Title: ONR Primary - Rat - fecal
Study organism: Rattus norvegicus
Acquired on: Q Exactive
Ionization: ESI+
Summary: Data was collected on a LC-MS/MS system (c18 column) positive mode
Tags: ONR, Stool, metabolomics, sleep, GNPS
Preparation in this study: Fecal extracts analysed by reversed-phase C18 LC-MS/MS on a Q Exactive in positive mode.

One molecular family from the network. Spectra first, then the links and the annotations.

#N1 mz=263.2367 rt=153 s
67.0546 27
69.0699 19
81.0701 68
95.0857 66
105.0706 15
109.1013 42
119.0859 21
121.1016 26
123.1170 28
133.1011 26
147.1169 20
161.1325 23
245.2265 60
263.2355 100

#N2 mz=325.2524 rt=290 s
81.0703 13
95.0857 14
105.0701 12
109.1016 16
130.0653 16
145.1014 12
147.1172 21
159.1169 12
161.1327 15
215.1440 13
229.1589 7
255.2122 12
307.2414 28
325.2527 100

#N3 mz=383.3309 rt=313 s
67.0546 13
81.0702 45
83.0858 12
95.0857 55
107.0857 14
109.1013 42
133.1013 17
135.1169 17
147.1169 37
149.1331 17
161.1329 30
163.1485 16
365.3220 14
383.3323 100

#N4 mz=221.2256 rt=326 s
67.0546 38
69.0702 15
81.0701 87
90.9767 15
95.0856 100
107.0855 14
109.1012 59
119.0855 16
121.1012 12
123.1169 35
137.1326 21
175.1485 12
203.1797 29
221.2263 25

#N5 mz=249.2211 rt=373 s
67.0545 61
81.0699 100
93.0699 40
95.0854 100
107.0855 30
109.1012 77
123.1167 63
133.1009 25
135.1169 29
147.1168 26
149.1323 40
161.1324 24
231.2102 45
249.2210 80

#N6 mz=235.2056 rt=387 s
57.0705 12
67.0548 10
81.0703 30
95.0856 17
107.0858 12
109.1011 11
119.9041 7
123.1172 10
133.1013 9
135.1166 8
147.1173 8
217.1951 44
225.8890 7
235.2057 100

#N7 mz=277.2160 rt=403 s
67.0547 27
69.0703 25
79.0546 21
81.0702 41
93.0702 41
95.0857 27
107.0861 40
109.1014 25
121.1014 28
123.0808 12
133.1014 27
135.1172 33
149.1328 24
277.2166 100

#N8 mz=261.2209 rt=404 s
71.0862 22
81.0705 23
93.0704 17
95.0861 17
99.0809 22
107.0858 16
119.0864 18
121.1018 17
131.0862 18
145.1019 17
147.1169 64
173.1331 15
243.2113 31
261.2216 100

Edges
N5 to N1: +14.0156, +CH2
N1 to N3: +120.0942, +C9H12
N4 to N1: +42.0111, +C2H2O
N1 to N2: +62.0157, +C5H2
N6 to N1: +28.0310, +C2H4
N5 to N7: +27.9949, +CO
N5 to N8: +11.9998, +C

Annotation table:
N1: Level 2: 2,4,6-Tri-tert-butylphenol | C18H30O | [M+H]+ | CC(C)(C)c1cc(C(C)(C)C)c(O)c(C(C)(C)C)c1
N5: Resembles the [M+H]+ spectrum of 2,4,6-Tri-tert-butylphenol (CC(C)(C)c1cc(C(C)(C)C)c(O)c(C(C)(C)C)c1, m/z 263.2369); the precursor differs by -CH2. (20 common, 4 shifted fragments) That gives C17H28O ([M+H]+). Reads as one CH2 fewer (demethylated form or lower homolog). The formula is firmer than the structure.
N3: Ion formula C27H43O+; adduct and structure open. Likely class: Steroids and steroid derivatives.
N4: Ion formula C16H29+; adduct and structure open.
N2: Ion formula C23H33O+; adduct and structure open. Likely class: Steroids and steroid derivatives. Confidence 0.99.
N6: Ion formula C16H27O+; adduct and structure open. Confidence 0.98.
N7: Ion formula C18H29O2+; adduct and structure open.
N8: Ion formula C18H29O+; adduct and structure open. Likely class: Fatty Acyls.
